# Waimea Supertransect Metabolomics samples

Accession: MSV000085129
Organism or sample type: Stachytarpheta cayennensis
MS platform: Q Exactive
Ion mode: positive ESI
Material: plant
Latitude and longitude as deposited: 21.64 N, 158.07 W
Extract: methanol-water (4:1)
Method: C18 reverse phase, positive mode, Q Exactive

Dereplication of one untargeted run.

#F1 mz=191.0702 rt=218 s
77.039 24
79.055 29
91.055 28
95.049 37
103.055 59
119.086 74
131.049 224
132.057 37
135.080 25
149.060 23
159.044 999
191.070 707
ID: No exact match. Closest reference: Sinapyl alcohol, COc1cc(C=CCO)cc(OC)c1O ([M+H-H2O]+ 193.0859), shifted by -2.0157 (-H2). 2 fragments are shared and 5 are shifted. Ion formula C11H11O3+. The formula is firmer than the structure.
Peaks:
  m/z 77.039 C6H5+
  m/z 79.055 C6H7+
  m/z 91.055 C7H7+
  m/z 95.049 C6H7O+
  m/z 103.055 C8H7+
  m/z 119.086 C9H11+
  m/z 131.049 C9H7O+
  m/z 135.080 C9H11O+
  m/z 149.060 C9H9O2+
  m/z 159.044 C10H7O2+
  m/z 191.070 C11H11O3+ precursor

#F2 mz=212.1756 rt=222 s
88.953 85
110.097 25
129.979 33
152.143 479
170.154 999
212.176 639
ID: C11H22N3O+; most likely C11H21N3O as [M+H]+. No structure assigned.
Peaks:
  m/z 152.143 C10H18N+
  m/z 170.154 C10H20NO+
  m/z 212.176 C11H22N3O+ precursor

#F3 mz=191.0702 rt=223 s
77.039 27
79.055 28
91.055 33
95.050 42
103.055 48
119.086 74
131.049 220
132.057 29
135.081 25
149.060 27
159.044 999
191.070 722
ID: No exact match. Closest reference: Sinapyl alcohol, COc1cc(C=CCO)cc(OC)c1O ([M+H-H2O]+ 193.0859), shifted by -2.0157 (-H2). 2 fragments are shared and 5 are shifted. Ion formula C11H11O3+. The link is tentative.
Peaks:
  m/z 77.039 C6H5+
  m/z 79.055 C6H7+
  m/z 91.055 C7H7+
  m/z 95.050 C6H7O+
  m/z 103.055 C8H7+
  m/z 119.086 C9H11+
  m/z 131.049 C9H7O+
  m/z 135.081 C9H11O+
  m/z 149.060 C9H9O2+
  m/z 159.044 C10H7O2+
  m/z 191.070 C11H11O3+ precursor

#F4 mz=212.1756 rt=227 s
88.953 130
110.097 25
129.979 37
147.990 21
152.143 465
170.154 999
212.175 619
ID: C11H22N3O+; most likely C11H21N3O as [M+H]+. No structure assigned.
Peaks:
  m/z 152.143 C10H18N+
  m/z 170.154 C10H20NO+
  m/z 212.175 C11H22N3O+ precursor

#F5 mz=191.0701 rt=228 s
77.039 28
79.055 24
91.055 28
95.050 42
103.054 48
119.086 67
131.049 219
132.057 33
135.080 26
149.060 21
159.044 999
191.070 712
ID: Ion formula C11H11O3+; adduct and structure open.
Peaks:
  m/z 95.050 C6H7O+
  m/z 103.054 C8H7+
  m/z 119.086 C9H11+
  m/z 131.049 C9H7O+
  m/z 159.044 C10H7O2+
  m/z 191.070 C11H11O3+ precursor

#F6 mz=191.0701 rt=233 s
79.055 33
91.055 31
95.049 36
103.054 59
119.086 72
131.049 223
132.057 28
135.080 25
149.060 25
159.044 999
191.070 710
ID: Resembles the [M+H-H2O]+ spectrum of Sinapyl alcohol (COc1cc(C=CCO)cc(OC)c1O, m/z 193.0859); the precursor differs by -H2. 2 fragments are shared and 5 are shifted. Ion formula C11H11O3+. The scaffold is a hypothesis.
Peaks:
  m/z 79.055 C6H7+
  m/z 91.055 C7H7+
  m/z 95.049 C6H7O+
  m/z 103.054 C8H7+
  m/z 119.086 C9H11+
  m/z 131.049 C9H7O+
  m/z 135.080 C9H11O+
  m/z 149.060 C9H9O2+
  m/z 159.044 C10H7O2+
  m/z 191.070 C11H11O3+ precursor

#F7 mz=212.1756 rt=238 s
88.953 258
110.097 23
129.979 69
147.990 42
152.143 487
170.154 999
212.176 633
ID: C11H22N3O+; most likely C11H21N3O as [M+H]+. No structure assigned.
Peaks:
  m/z 152.143 C10H18N+
  m/z 170.154 C10H20NO+
  m/z 212.176 C11H22N3O+ precursor

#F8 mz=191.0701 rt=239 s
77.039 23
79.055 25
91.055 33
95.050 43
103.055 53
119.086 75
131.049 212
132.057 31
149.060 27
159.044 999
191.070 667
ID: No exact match. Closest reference: Sinapyl alcohol, COc1cc(C=CCO)cc(OC)c1O ([M+H-H2O]+ 193.0859), shifted by -2.0157 (-H2). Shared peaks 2, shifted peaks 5. Ion formula C11H11O3+. Treat the relationship as a lead only.
Peaks:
  m/z 77.039 C6H5+
  m/z 79.055 C6H7+
  m/z 91.055 C7H7+
  m/z 95.050 C6H7O+
  m/z 103.055 C8H7+
  m/z 119.086 C9H11+
  m/z 131.049 C9H7O+
  m/z 149.060 C9H9O2+
  m/z 159.044 C10H7O2+
  m/z 191.070 C11H11O3+ precursor

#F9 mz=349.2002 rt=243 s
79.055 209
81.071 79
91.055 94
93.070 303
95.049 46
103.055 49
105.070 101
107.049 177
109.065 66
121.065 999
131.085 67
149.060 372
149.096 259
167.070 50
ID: Ion formula C20H29O5+; adduct and structure open.
Peaks:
  m/z 79.055 C6H7+
  m/z 81.071 C6H9+
  m/z 91.055 C7H7+
  m/z 93.070 C7H9+
  m/z 95.049 C6H7O+
  m/z 103.055 C8H7+
  m/z 105.070 C8H9+
  m/z 107.049 C7H7O+
  m/z 109.065 C7H9O+
  m/z 121.065 C8H9O+
  m/z 131.085 C10H11+
  m/z 149.060 C9H9O2+
  m/z 149.096 C10H13O+
  m/z 167.070 C9H11O3+

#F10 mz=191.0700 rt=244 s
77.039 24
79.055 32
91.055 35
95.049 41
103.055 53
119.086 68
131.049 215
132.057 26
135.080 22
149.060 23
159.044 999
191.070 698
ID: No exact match. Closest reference: Sinapyl alcohol, COc1cc(C=CCO)cc(OC)c1O ([M+H-H2O]+ 193.0859), shifted by -2.0157 (-H2). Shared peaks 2, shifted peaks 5. That gives C11H11O3+. The link is tentative.
Peaks:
  m/z 77.039 C6H5+
  m/z 79.055 C6H7+
  m/z 91.055 C7H7+
  m/z 95.049 C6H7O+
  m/z 103.055 C8H7+
  m/z 119.086 C9H11+
  m/z 131.049 C9H7O+
  m/z 135.080 C9H11O+
  m/z 149.060 C9H9O2+
  m/z 159.044 C10H7O2+
  m/z 191.070 C11H11O3+ precursor

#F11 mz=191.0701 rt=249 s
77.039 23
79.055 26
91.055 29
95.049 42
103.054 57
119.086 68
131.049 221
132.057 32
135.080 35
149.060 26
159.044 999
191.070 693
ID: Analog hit: Sinapyl alcohol | COc1cc(C=CCO)cc(OC)c1O | [M+H-H2O]+ | delta -2.0157 | -H2. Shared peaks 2, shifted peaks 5. That gives C11H11O3+. The link is tentative.
Peaks:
  m/z 77.039 C6H5+
  m/z 79.055 C6H7+
  m/z 91.055 C7H7+
  m/z 95.049 C6H7O+
  m/z 103.054 C8H7+
  m/z 119.086 C9H11+
  m/z 131.049 C9H7O+
  m/z 135.080 C9H11O+
  m/z 149.060 C9H9O2+
  m/z 159.044 C10H7O2+
  m/z 191.070 C11H11O3+ precursor

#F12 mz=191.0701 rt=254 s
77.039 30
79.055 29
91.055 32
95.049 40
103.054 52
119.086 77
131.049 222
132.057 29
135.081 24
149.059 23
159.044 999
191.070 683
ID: Ion formula C11H11O3+; adduct and structure open.
Peaks:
  m/z 95.049 C6H7O+
  m/z 103.054 C8H7+
  m/z 119.086 C9H11+
  m/z 131.049 C9H7O+
  m/z 159.044 C10H7O2+
  m/z 191.070 C11H11O3+ precursor

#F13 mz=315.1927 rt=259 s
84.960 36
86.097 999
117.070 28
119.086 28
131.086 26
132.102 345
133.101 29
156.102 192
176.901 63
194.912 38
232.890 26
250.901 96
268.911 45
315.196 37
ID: C15H27N2O5+; most likely C15H26N2O5 as [M+H]+. No structure assigned. Likely class: Carboxylic acids and derivatives.
Peaks:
  m/z 86.097 C5H12N+
  m/z 132.102 C6H14NO2+
  m/z 156.102 C8H14NO2+

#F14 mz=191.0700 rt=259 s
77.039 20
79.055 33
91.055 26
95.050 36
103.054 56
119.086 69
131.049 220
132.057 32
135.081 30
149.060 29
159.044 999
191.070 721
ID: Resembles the [M+H-H2O]+ spectrum of Sinapyl alcohol (COc1cc(C=CCO)cc(OC)c1O, m/z 193.0859); the precursor differs by -H2. (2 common, 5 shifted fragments) That gives C11H11O3+. Treat the relationship as a lead only.
Peaks:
  m/z 77.039 C6H5+
  m/z 79.055 C6H7+
  m/z 91.055 C7H7+
  m/z 95.050 C6H7O+
  m/z 103.054 C8H7+
  m/z 119.086 C9H11+
  m/z 131.049 C9H7O+
  m/z 135.081 C9H11O+
  m/z 149.060 C9H9O2+
  m/z 159.044 C10H7O2+
  m/z 191.070 C11H11O3+ precursor

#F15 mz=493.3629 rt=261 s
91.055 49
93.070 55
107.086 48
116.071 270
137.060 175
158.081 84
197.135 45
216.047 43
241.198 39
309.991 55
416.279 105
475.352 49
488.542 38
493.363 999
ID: Ion formula C28H49N2O5+; adduct and structure open.
Peaks:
  m/z 91.055 C7H7+
  m/z 93.070 C7H9+
  m/z 107.086 C8H11+
  m/z 116.071 C5H10NO2+
  m/z 137.060 C8H9O2+
  m/z 158.081 C7H12NO3+
  m/z 416.279 C25H38NO4+
  m/z 475.352 C28H47N2O4+
  m/z 493.363 C28H49N2O5+ precursor

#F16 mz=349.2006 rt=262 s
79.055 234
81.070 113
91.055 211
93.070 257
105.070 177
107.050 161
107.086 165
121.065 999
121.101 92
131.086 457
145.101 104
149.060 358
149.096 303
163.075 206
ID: C20H29O5+; most likely C20H28O5 as [M+H]+. No structure assigned.
Peaks:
  m/z 79.055 C6H7+
  m/z 81.070 C6H9+
  m/z 91.055 C7H7+
  m/z 93.070 C7H9+
  m/z 105.070 C8H9+
  m/z 107.050 C7H7O+
  m/z 107.086 C8H11+
  m/z 121.065 C8H9O+
  m/z 121.101 C9H13+
  m/z 131.086 C10H11+
  m/z 145.101 C11H13+
  m/z 149.060 C9H9O2+
  m/z 149.096 C10H13O+
  m/z 163.075 C10H11O2+

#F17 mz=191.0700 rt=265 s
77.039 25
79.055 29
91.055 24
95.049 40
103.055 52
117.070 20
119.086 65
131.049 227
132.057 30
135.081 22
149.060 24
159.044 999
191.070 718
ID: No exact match. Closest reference: Sinapyl alcohol, COc1cc(C=CCO)cc(OC)c1O ([M+H-H2O]+ 193.0859), shifted by -2.0157 (-H2). 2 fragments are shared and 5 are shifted. Ion formula C11H11O3+. The scaffold is a hypothesis.
Peaks:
  m/z 77.039 C6H5+
  m/z 79.055 C6H7+
  m/z 91.055 C7H7+
  m/z 95.049 C6H7O+
  m/z 103.055 C8H7+
  m/z 117.070 C9H9+
  m/z 119.086 C9H11+
  m/z 131.049 C9H7O+
  m/z 135.081 C9H11O+
  m/z 149.060 C9H9O2+
  m/z 159.044 C10H7O2+
  m/z 191.070 C11H11O3+ precursor

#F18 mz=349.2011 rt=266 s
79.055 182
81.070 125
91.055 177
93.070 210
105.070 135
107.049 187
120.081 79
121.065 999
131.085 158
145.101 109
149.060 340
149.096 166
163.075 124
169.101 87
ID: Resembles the [M+H]+ spectrum of 7-hydroxy-1,4a-dimethyl-9-oxo-7-propan-2-yl-2,3,4,4b,5,6,10,10a-octahydrophenanthrene-1-carboxylic acid (CC(C)C1(O)C=C2C(=O)CC3C(C)(C(=O)O)CCCC3(C)C2CC1, m/z 335.2217); the precursor differs by +O -H2. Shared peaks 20, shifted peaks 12. So [M+H]+ of C20H28O5. The link is tentative.
Peaks:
  m/z 79.055 C6H7+
  m/z 81.070 C6H9+
  m/z 91.055 C7H7+
  m/z 93.070 C7H9+
  m/z 105.070 C8H9+
  m/z 107.049 C7H7O+
  m/z 121.065 C8H9O+
  m/z 131.085 C10H11+
  m/z 145.101 C11H13+
  m/z 149.060 C9H9O2+
  m/z 149.096 C10H13O+
  m/z 163.075 C10H11O2+
  m/z 169.101 C13H13+

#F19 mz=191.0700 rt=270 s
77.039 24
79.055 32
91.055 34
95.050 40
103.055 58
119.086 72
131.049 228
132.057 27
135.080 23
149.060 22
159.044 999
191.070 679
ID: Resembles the [M+H-H2O]+ spectrum of Sinapyl alcohol (COc1cc(C=CCO)cc(OC)c1O, m/z 193.0859); the precursor differs by -H2. (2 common, 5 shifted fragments) Ion formula C11H11O3+. The scaffold is a hypothesis.
Peaks:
  m/z 77.039 C6H5+
  m/z 79.055 C6H7+
  m/z 91.055 C7H7+
  m/z 95.050 C6H7O+
  m/z 103.055 C8H7+
  m/z 119.086 C9H11+
  m/z 131.049 C9H7O+
  m/z 135.080 C9H11O+
  m/z 149.060 C9H9O2+
  m/z 159.044 C10H7O2+
  m/z 191.070 C11H11O3+ precursor

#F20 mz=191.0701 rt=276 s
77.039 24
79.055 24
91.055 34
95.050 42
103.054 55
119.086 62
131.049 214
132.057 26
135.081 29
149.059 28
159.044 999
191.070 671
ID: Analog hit: Sinapyl alcohol | COc1cc(C=CCO)cc(OC)c1O | [M+H-H2O]+ | delta -2.0157 | -H2. (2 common, 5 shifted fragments) Ion formula C11H11O3+. The link is tentative.
Peaks:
  m/z 77.039 C6H5+
  m/z 79.055 C6H7+
  m/z 91.055 C7H7+
  m/z 95.050 C6H7O+
  m/z 103.054 C8H7+
  m/z 119.086 C9H11+
  m/z 131.049 C9H7O+
  m/z 135.081 C9H11O+
  m/z 149.059 C9H9O2+
  m/z 159.044 C10H7O2+
  m/z 191.070 C11H11O3+ precursor
